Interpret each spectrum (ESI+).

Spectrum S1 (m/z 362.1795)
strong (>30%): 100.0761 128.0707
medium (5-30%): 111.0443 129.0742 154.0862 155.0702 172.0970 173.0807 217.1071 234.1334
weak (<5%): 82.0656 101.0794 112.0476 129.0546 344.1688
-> Ion C16H28NO8+, likely [M+H]+ of C16H27NO8; structure open. Estimated probability 0.98. tR 2.8 min.
Annotated peaks: m/z 100.0761 C5H10NO+ | m/z 111.0443 C6H7O2+ | m/z 128.0707 C6H10NO2+ | m/z 154.0862 C8H12NO2+ | m/z 172.0970 C8H14NO3+ loss of C8H14O5 | m/z 173.0807 C8H13O4+ loss of C8H15NO4 | m/z 217.1071 C10H17O5+ loss of C6H11NO3 | m/z 234.1334 C10H20NO5+ loss of C6H8O3

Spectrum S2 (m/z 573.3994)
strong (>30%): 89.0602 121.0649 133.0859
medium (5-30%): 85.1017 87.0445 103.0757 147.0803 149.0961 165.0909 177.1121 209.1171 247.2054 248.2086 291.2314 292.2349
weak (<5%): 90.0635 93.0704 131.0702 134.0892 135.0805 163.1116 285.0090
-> Ion formula C31H57O9+; adduct and structure open. Estimated probability 0.97. tR 6.7 min.
Annotated peaks: m/z 85.1017 C6H13+ | m/z 87.0445 C4H7O2+ | m/z 93.0704 C7H9+ | m/z 103.0757 C5H11O2+ | m/z 121.0649 C8H9O+ | m/z 131.0702 C6H11O3+ | m/z 147.0803 C10H11O+ | m/z 149.0961 C10H13O+ | m/z 165.0909 C10H13O2+ | m/z 209.1171 C12H17O3+ | m/z 247.2054 C17H27O+ | m/z 291.2314 C19H31O2+

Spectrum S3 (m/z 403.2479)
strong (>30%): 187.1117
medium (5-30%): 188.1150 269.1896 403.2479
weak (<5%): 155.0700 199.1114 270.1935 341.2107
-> Ion C24H35O5+, likely [M+H]+ of C24H34O5; structure open. Estimated probability 0.94. tR 6.0 min.
Annotated peaks: m/z 187.1117 C13H15O+ | m/z 269.1896 C19H25O+ loss of C5H10O4 | m/z 403.2479 C24H35O5+ precursor
Possible structures for C24H34O5 [M+H]+ (probability): CC(C)c1ccc2c(c1)C(=O)CC1C(C)(C(=O)OCCOCCO)CCCC21C (in silico): 0.18 | none of these: 0.82

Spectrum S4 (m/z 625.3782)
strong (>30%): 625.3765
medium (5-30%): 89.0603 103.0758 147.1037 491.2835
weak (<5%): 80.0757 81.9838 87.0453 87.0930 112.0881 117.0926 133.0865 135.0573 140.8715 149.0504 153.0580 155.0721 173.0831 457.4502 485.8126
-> Ion C28H58NaO13+, likely [M+Na]+ of C28H58O13; structure open. Another ion of the same compound would help confirm this. Estimated probability 0.93. tR 3.8 min.
Annotated peaks: m/z 87.0453 C4H7O2+ | m/z 89.0603 C4H9O2+ | m/z 103.0758 C5H11O2+ | m/z 491.2835 C22H44NaO10+ loss of C6H14O3 | m/z 625.3765 C28H58NaO13+ precursor

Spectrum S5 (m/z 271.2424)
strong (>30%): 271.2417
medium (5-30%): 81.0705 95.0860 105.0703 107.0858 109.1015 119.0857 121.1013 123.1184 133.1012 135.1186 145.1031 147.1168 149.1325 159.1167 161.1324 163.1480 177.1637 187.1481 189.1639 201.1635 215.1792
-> Ion formula C20H31+; adduct and structure open. Estimated probability 1.00. tR 8.3 min.
Annotated peaks: m/z 81.0705 C6H9+ loss of C14H22 | m/z 95.0860 C7H11+ loss of C13H20 | m/z 105.0703 C8H9+ loss of C12H22 | m/z 107.0858 C8H11+ loss of C12H20 | m/z 109.1015 C8H13+ loss of C12H18 | m/z 119.0857 C9H11+ loss of C11H20 | m/z 121.1013 C9H13+ loss of C11H18 | m/z 147.1168 C11H15+ loss of C9H16 | m/z 149.1325 C11H17+ loss of C9H14 | m/z 159.1167 C12H15+ loss of C8H16 | m/z 161.1324 C12H17+ loss of C8H14 | m/z 163.1480 C12H19+ loss of C8H12 | m/z 177.1637 C13H21+ loss of C7H10 | m/z 187.1481 C14H19+ loss of C6H12 | m/z 189.1639 C14H21+ loss of C6H10 | m/z 201.1635 C15H21+ loss of C5H10 | m/z 215.1792 C16H23+ loss of C4H8 | m/z 271.2417 C20H31+ precursor

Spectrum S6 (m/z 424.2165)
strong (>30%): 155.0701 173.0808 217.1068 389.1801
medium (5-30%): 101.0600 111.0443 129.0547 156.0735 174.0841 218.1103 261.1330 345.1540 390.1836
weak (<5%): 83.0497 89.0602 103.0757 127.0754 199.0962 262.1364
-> Ion C18H34NO10+, likely [M+NH4]+ of C18H30O10; structure open. Estimated probability 0.98. tR 3.2 min.
Annotated peaks: m/z 83.0497 C5H7O+ | m/z 101.0600 C5H9O2+ | m/z 111.0443 C6H7O2+ | m/z 129.0547 C6H9O3+ | m/z 173.0808 C8H13O4+ | m/z 217.1068 C10H17O5+ | m/z 261.1330 C12H21O6+ loss of C6H13NO4 | m/z 345.1540 C16H25O8+ loss of C2H9NO2 | m/z 389.1801 C18H29O9+ loss of H2O + NH3
Possible structures for C18H30O10 [M+NH4]+ (probability): O=C(O)CCCCC(=O)OCCOCCOCCOC(=O)CCCCC(=O)O: 0.30 | O=C(CCCCC(=O)OCCOC(=O)CCCCC(=O)OCCO)OCCO: 0.05 | O=C(O)CCCCC(=O)OCCOCCOC(=O)CCCCC(=O)OCCO (in silico): 0.03 | none of these: 0.62

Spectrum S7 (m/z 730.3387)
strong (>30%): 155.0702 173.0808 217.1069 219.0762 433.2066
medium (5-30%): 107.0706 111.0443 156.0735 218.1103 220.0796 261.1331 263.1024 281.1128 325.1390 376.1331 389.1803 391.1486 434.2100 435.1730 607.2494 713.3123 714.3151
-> Level 4: C38H44FN7O7 | [M+H]+. tR 4.6 min.
Annotated peaks: m/z 107.0706 C4H11O3+ | m/z 111.0443 C6H7O2+ | m/z 173.0808 C8H13O4+ | m/z 219.0762 C11H11N2O3+ | m/z 263.1024 C13H15N2O4+ | m/z 713.3123 C38H42FN6O7+ loss of NH3

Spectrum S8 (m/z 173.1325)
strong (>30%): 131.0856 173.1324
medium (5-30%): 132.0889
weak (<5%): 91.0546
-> Ion formula probably C13H17+. Estimated probability 0.85. tR 6.9 min.
Annotated peaks: m/z 131.0856 C10H11+ loss of C3H6 | m/z 173.1324 C13H17+ precursor

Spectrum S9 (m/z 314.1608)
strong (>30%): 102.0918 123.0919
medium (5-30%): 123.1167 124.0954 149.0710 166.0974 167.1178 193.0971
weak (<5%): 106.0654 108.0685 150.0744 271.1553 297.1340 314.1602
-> The ion is best explained as C16H20N5O2+. tR 1.7 min.
Annotated peaks: m/z 102.0918 C5H12NO+ | m/z 106.0654 C7H8N+ | m/z 123.0919 C7H11N2+ loss of C9H9N3O2 | m/z 123.1167 C9H15+ loss of C7H5N5O2 | m/z 149.0710 C8H9N2O+ loss of C8H11N3O | m/z 166.0974 C8H12N3O+ loss of C8H8N2O | m/z 167.1178 C9H15N2O+ loss of C7H5N3O | m/z 193.0971 C10H13N2O2+ loss of C6H7N3 | m/z 314.1602 C16H20N5O2+ precursor

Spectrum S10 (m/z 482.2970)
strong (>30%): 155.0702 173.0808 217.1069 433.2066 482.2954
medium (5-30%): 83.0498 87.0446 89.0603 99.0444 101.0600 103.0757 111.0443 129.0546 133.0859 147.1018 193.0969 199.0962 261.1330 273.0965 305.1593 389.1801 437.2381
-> Ion formula C22H44NO10+; adduct and structure open. Estimated probability 0.94. tR 3.4 min.
Annotated peaks: m/z 83.0498 C5H7O+ | m/z 87.0446 C4H7O2+ | m/z 89.0603 C4H9O2+ | m/z 99.0444 C5H7O2+ | m/z 101.0600 C5H9O2+ | m/z 103.0757 C5H11O2+ | m/z 111.0443 C6H7O2+ | m/z 129.0546 C6H9O3+ | m/z 147.1018 C7H15O3+ | m/z 173.0808 C8H13O4+ | m/z 199.0962 C10H15O4+ | m/z 217.1069 C10H17O5+ | m/z 261.1330 C12H21O6+ | m/z 305.1593 C14H25O7+ loss of C8H19NO3 | m/z 437.2381 C20H37O10+ loss of C2H7N | m/z 482.2954 C22H44NO10+ precursor

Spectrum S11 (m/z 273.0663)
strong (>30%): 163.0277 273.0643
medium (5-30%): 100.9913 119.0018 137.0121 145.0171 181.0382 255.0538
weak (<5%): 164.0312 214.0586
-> No annotation. tR 1.9 min.

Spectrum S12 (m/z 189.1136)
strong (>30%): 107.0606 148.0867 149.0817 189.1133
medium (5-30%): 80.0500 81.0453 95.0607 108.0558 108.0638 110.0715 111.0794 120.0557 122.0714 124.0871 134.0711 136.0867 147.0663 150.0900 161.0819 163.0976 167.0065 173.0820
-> Ion formula probably C10H13N4+. Estimated probability 0.88. tR 10.8 min.
Annotated peaks: m/z 80.0500 C5H6N+ loss of C5H7N3 | m/z 81.0453 C4H5N2+ loss of C6H8N2 | m/z 95.0607 C5H7N2+ loss of C5H6N2 | m/z 107.0606 C6H7N2+ loss of C4H6N2 | m/z 108.0558 C5H6N3+ loss of C5H7N | m/z 110.0715 C5H8N3+ loss of C5H5N | m/z 120.0557 C6H6N3+ loss of C4H7N | m/z 122.0714 C6H8N3+ loss of C4H5N | m/z 124.0871 C6H10N3+ loss of C4H3N | m/z 134.0711 C7H8N3+ loss of C3H5N | m/z 136.0867 C7H10N3+ loss of C3H3N | m/z 147.0663 C7H7N4+ loss of C3H6 | m/z 148.0867 C8H10N3+ loss of C2H3N | m/z 149.0817 C7H9N4+ loss of C3H4 | m/z 150.0900 C7H10N4+• | m/z 161.0819 C8H9N4+ loss of C2H4 | m/z 163.0976 C8H11N4+ loss of C2H2 | m/z 173.0820 C9H9N4+ loss of CH4 | m/z 189.1133 C10H13N4+ precursor

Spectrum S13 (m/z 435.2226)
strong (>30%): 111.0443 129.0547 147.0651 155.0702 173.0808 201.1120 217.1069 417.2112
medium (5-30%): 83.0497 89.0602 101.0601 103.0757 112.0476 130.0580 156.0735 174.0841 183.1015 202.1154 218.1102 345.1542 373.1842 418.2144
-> Ion C20H35O10+, likely [M+H]+ of C20H34O10; structure open. Estimated probability 0.93. tR 3.8 min.
Annotated peaks: m/z 83.0497 C5H7O+ | m/z 89.0602 C4H9O2+ | m/z 101.0601 C5H9O2+ | m/z 103.0757 C5H11O2+ | m/z 111.0443 C6H7O2+ | m/z 129.0547 C6H9O3+ | m/z 147.0651 C6H11O4+ | m/z 173.0808 C8H13O4+ | m/z 183.1015 C10H15O3+ | m/z 201.1120 C10H17O4+ | m/z 217.1069 C10H17O5+ | m/z 345.1542 C16H25O8+ loss of C4H10O2 | m/z 417.2112 C20H33O9+ loss of H2O

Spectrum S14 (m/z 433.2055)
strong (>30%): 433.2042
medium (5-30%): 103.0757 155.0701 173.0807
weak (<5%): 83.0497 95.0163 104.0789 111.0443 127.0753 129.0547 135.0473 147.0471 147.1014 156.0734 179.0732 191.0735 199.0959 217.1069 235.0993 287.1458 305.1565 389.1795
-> Ion C18H34NaO10+, likely [M+Na]+ of C18H34O10; structure open. Another ion of the same compound would help confirm this. Estimated probability 0.91. tR 2.7 min.
Annotated peaks: m/z 83.0497 C5H7O+ | m/z 103.0757 C5H11O2+ | m/z 111.0443 C6H7O2+ | m/z 127.0753 C7H11O2+ | m/z 129.0547 C6H9O3+ | m/z 147.1014 C7H15O3+ | m/z 173.0807 C8H13O4+ | m/z 217.1069 C10H17O5+ | m/z 305.1565 C12H26NaO7+ loss of C6H8O3 | m/z 433.2042 C18H34NaO10+ precursor

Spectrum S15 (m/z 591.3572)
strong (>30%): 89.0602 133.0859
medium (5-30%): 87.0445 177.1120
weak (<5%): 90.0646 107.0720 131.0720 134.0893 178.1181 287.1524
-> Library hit: HO-PEG13-OH; C26H54O14; [M+H]+; OCCOCCOCCOCCOCCOCCOCCOCCOCCOCCOCCOCCOCCO. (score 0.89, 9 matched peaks). tR 2.7 min.
Annotated peaks: m/z 87.0445 C4H7O2+ | m/z 89.0602 C4H9O2+ | m/z 177.1120 C8H17O4+

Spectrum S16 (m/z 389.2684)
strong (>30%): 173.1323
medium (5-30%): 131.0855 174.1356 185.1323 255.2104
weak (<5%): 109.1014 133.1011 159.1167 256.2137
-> Ion C24H37O4+, likely [M+H]+ of C24H36O4; structure open. Estimated probability 1.00. tR 6.9 min.
Annotated peaks: m/z 131.0855 C10H11+ | m/z 159.1167 C12H15+ | m/z 173.1323 C13H17+ | m/z 185.1323 C14H17+ | m/z 255.2104 C19H27+ loss of C5H10O4
Possible structures for C24H36O4 [M+H]+ (probability): CC(C)c1ccc2c(c1)CCC1C(C)(C(=O)OCCOCCO)CCCC21C: 0.48 | CC(C)c1ccc2c(c1)CCC1CC(C)(C(=O)OCCOCCO)CCC21C: 0.10 | none of these: 0.42

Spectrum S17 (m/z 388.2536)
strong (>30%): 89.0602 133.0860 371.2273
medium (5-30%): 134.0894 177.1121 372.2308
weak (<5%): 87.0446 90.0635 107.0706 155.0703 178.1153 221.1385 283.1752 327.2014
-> [M+NH4]+ of C16H34O9: Octaethylene glycol, OCCOCCOCCOCCOCCOCCOCCOCCO. Class: Organooxygen compounds. Estimated probability 0.90. tR 2.0 min.
Annotated peaks: m/z 89.0602 C4H9O2+ | m/z 177.1121 C8H17O4+ | m/z 371.2273 C16H35O9+ loss of NH3
Possible structures for C16H34O9 [M+NH4]+ (probability): Octaethylene glycol, OCCOCCOCCOCCOCCOCCOCCOCCO: 0.90 | none of these: 0.10

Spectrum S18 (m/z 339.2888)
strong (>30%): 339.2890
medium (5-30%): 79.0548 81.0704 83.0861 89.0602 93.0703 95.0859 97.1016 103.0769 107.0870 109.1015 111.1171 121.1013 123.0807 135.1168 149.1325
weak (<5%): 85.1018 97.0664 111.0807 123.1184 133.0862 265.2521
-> Ion formula C21H39O3+; adduct and structure open. Possibly formed in the source. Estimated probability 1.00. tR 6.0 min.
Annotated peaks: m/z 79.0548 C6H7+ | m/z 81.0704 C6H9+ | m/z 83.0861 C6H11+ | m/z 85.1018 C6H13+ | m/z 93.0703 C7H9+ | m/z 95.0859 C7H11+ | m/z 97.1016 C7H13+ | m/z 109.1015 C8H13+ | m/z 111.0807 C7H11O+ | m/z 111.1171 C8H15+ | m/z 121.1013 C9H13+ | m/z 123.0807 C8H11O+ | m/z 135.1168 C10H15+ | m/z 149.1325 C11H17+ loss of C10H22O3 | m/z 265.2521 C18H33O+ loss of C3H6O2 | m/z 339.2890 C21H39O3+ precursor

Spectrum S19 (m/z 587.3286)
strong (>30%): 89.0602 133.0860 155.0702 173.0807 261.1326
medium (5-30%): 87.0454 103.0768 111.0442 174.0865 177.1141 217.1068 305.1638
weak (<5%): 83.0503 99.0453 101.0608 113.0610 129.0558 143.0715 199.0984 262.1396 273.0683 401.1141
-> Ion C26H51O14+, likely [M+H]+ of C26H50O14; structure open. Estimated probability 0.99. tR 3.1 min.
Annotated peaks: m/z 83.0503 C5H7O+ | m/z 89.0602 C4H9O2+ | m/z 111.0442 C6H7O2+ | m/z 173.0807 C8H13O4+ | m/z 217.1068 C10H17O5+ | m/z 261.1326 C12H21O6+
Possible structures for C26H50O14 [M+H]+ (probability): O=C(CCCCC(=O)OCCOCCOCCOCCOCCO)OCCOCCOCCOCCOCCO (in silico): 0.05 | O=C(CCCCC(=O)OCCOCCOCCOCCOCCOCCO)OCCOCCOCCOCCO (in silico): 0.04 | O=C(O)CCCCC(=O)OCCOCCOCCOCCOCCOCCOCCOCCOCCOCCO: 0.04 | none of these: 0.87

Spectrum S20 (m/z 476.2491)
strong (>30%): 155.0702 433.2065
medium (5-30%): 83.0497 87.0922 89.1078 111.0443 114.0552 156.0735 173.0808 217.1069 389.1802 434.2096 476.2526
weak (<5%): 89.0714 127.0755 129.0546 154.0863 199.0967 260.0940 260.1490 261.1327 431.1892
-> Ion formula C22H38NO10+; adduct and structure open. Another ion of the same compound would help confirm this. Estimated probability 0.92. tR 4.0 min.
Annotated peaks: m/z 83.0497 C5H7O+ | m/z 111.0443 C6H7O2+ | m/z 114.0552 C5H8NO2+ | m/z 127.0755 C7H11O2+ | m/z 173.0808 C8H13O4+ | m/z 217.1069 C10H17O5+ | m/z 389.1802 C18H29O9+ loss of C4H9NO | m/z 433.2065 C20H33O10+ loss of C2H5N | m/z 476.2526 C22H38NO10+ precursor

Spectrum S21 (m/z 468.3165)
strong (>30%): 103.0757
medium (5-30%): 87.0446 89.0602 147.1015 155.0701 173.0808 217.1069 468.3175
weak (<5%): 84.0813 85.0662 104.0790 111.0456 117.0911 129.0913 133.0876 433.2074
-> Ion formula C22H46NO9+; adduct and structure open. Another ion of the same compound would help confirm this. Estimated probability 0.95. tR 3.8 min.
Annotated peaks: m/z 87.0446 C4H7O2+ | m/z 89.0602 C4H9O2+ | m/z 103.0757 C5H11O2+ | m/z 117.0911 C6H13O2+ | m/z 147.1015 C7H15O3+ | m/z 173.0808 C8H13O4+ | m/z 217.1069 C10H17O5+ | m/z 468.3175 C22H46NO9+ precursor

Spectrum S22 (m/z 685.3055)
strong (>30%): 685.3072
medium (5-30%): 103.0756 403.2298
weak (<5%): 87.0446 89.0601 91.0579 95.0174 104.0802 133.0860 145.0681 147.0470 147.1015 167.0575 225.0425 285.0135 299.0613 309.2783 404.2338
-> Ion C36H42FN8O3S+; neutral C36H41FN8O3S, RDBE 20; structure open. tR 9.4 min.
Annotated peaks: m/z 87.0446 C4H7O2+ | m/z 91.0579 C4H11S+ | m/z 95.0174 C2H7O2S+ | m/z 103.0756 C5H11O2+ | m/z 145.0681 C7H13OS+ | m/z 147.0470 C6H11O2S+ | m/z 147.1015 C7H15O3+ | m/z 685.3072 C36H42FN8O3S+ precursor

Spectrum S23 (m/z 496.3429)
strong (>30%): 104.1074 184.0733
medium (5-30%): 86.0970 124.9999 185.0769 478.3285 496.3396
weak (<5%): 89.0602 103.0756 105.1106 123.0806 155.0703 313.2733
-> Ion formula C24H51NO7P+; adduct and structure open. Estimated probability 0.99. tR 6.1 min.
Annotated peaks: m/z 86.0970 C5H12N+ | m/z 104.1074 C5H14NO+ | m/z 124.9999 C2H6O4P+ | m/z 184.0733 C5H15NO4P+ | m/z 478.3285 C24H49NO6P+ loss of H2O | m/z 496.3396 C24H51NO7P+ precursor

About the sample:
Source: Homo sapiens
Acquired on: Q Exactive
Preparation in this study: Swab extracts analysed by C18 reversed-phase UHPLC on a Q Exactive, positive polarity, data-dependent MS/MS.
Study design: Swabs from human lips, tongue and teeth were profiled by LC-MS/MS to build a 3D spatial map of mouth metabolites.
Material: mouth swab
Method: C18 RP-UHPLC, Q Exactive, positive mode
Project: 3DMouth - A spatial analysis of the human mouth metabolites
